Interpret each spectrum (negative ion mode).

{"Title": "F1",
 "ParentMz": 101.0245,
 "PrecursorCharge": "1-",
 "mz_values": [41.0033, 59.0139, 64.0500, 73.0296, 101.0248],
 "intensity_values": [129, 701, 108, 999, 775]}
Ion formula C4H5O3-; adduct and structure open. Confidence 0.99. Elutes at 105 s. Collision energy 77.
Annotated peaks: m/z 41.0033 C2HO- (loss of C2H4O2); m/z 59.0139 C2H3O2- (loss of C2H2O); m/z 73.0296 C3H5O2- (loss of CO); m/z 101.0248 C4H5O3- (precursor)

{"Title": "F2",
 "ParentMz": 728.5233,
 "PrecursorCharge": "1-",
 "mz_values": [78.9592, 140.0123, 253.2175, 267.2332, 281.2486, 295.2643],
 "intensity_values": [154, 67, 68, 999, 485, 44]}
Fragments are those of a phosphatidylethanolamine. Mass fits PE 17:1_18:1, C40H76NO8P, as [M-H]-. Elutes at 106 s. Collision energy 77.
Annotated peaks: m/z 78.9592 O3P-; m/z 140.0123 C2H7NO4P-; m/z 253.2175 C16H29O2-; m/z 267.2332 C17H31O2-; m/z 281.2486 C18H33O2-; m/z 295.2643 C19H35O2-

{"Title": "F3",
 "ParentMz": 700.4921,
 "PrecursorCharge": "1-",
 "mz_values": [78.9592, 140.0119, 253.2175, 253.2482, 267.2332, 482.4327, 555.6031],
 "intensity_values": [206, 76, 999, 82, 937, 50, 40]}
Head-group and chain ions give phosphatidylethanolamine: PE 16:1_17:1, C38H72NO8P, [M-H]-. Elutes at 106 s. Collision energy 77.
Annotated peaks: m/z 78.9592 O3P-; m/z 140.0119 C2H7NO4P-; m/z 253.2175 C16H29O2-; m/z 267.2332 C17H31O2-

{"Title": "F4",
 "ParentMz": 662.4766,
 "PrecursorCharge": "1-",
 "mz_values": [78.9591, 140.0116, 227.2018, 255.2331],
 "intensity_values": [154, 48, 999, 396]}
Lipid: PE 14:0_16:0 (C35H70NO8P, [M-H]-). Elutes at 107 s. Collision energy 77.
Annotated peaks: m/z 78.9591 O3P-; m/z 140.0116 C2H7NO4P-; m/z 227.2018 C14H27O2-; m/z 255.2331 C16H31O2-

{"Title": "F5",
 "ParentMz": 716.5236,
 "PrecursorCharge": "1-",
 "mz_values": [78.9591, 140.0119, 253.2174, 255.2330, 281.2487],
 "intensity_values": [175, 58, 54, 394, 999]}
Level 3: PE 16:0_18:1 | C39H76NO8P | [M-H]-. Elutes at 107 s. Collision energy 77.
Annotated peaks: m/z 78.9591 O3P-; m/z 140.0119 C2H7NO4P-; m/z 253.2174 C16H29O2-; m/z 255.2330 C16H31O2-; m/z 281.2487 C18H33O2-

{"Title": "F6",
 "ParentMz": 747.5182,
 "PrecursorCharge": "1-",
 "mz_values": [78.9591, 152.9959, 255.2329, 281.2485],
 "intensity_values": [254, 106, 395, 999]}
Lipid: PG 16:0_18:1 (C40H77O10P, [M-H]-). Elutes at 107 s. Collision energy 77.
Annotated peaks: m/z 78.9591 O3P-; m/z 152.9959 C3H6O5P-; m/z 255.2329 C16H31O2-; m/z 281.2485 C18H33O2-

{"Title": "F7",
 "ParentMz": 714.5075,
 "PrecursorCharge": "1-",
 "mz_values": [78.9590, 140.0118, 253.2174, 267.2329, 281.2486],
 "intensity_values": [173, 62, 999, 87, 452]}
Level 3: PE 16:1_18:1 | C39H74NO8P | [M-H]-. Elutes at 108 s. Collision energy 77.
Annotated peaks: m/z 78.9590 O3P-; m/z 140.0118 C2H7NO4P-; m/z 253.2174 C16H29O2-; m/z 267.2329 C17H31O2-; m/z 281.2486 C18H33O2-

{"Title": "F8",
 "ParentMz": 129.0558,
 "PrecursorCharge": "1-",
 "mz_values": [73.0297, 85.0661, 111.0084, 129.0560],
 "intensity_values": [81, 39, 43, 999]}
Likely formula C6H10O3 ([M-H]-, ion C6H9O3-). Confidence 0.90. Elutes at 108 s. Collision energy 77.
Annotated peaks: m/z 73.0297 C3H5O2- (loss of C3H4O); m/z 85.0661 C5H9O- (loss of CO2); m/z 129.0560 C6H9O3- (precursor)

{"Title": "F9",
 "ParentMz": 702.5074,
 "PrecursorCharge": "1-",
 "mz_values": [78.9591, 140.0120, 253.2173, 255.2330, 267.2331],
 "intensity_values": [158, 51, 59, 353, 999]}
Lipid: PE 16:0_17:1 (C38H74NO8P, [M-H]-). Elutes at 108 s. Collision energy 77.
Annotated peaks: m/z 78.9591 O3P-; m/z 140.0120 C2H7NO4P-; m/z 253.2173 C16H29O2-; m/z 255.2330 C16H31O2-; m/z 267.2331 C17H31O2-

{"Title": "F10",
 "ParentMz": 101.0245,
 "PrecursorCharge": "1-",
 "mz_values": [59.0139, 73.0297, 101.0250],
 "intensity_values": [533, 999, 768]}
Likely formula C4H6O3 ([M-H]-, ion C4H5O3-). Confidence 0.99. Elutes at 109 s. Collision energy 77.
Annotated peaks: m/z 59.0139 C2H3O2- (loss of C2H2O); m/z 73.0297 C3H5O2- (loss of CO); m/z 101.0250 C4H5O3- (precursor)

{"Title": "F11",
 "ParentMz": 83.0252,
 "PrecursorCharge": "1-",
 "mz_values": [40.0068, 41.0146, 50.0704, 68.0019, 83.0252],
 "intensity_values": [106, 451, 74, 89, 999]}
Likely formula C3H4N2O ([M-H]-, ion C3H3N2O-). Confidence 0.98. Elutes at 109 s. Collision energy 77.
Annotated peaks: m/z 68.0019 C2N2O-•; m/z 83.0252 C3H3N2O- (precursor)
Structure candidates for C3H4N2O [M-H]-, most likely first: N-cyanoacetamide, CC(=O)NC#N 43%; not listed 57%

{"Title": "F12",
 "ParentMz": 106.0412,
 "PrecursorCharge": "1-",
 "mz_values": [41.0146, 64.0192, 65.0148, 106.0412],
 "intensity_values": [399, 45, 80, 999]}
Likely formula C5H5N3 ([M-H]-, ion C5H4N3-). Confidence 0.90. Elutes at 110 s. Collision energy 77.
Annotated peaks: m/z 64.0192 C4H2N- (loss of CH2N2); m/z 65.0148 C3HN2- (loss of C2H3N); m/z 106.0412 C5H4N3- (precursor)
Structure candidates for C5H5N3 [M-H]-, most likely first: 5-ethynyl-1H-imidazol-2-amine, C#Cc1cnc(N)[nH]1 11%; CC(CC#N)=NC#N (in silico) 4%; not listed 85%

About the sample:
Species: Escherichia coli
Mass spectrometer: Thermo Orbitrap Exploris 240
Sample: treatment: untreated growth control; time: 2 h; material: bacterial cell pellet; strain: clinical isolate; sample source: E coli bacteria medium supernatant
Project: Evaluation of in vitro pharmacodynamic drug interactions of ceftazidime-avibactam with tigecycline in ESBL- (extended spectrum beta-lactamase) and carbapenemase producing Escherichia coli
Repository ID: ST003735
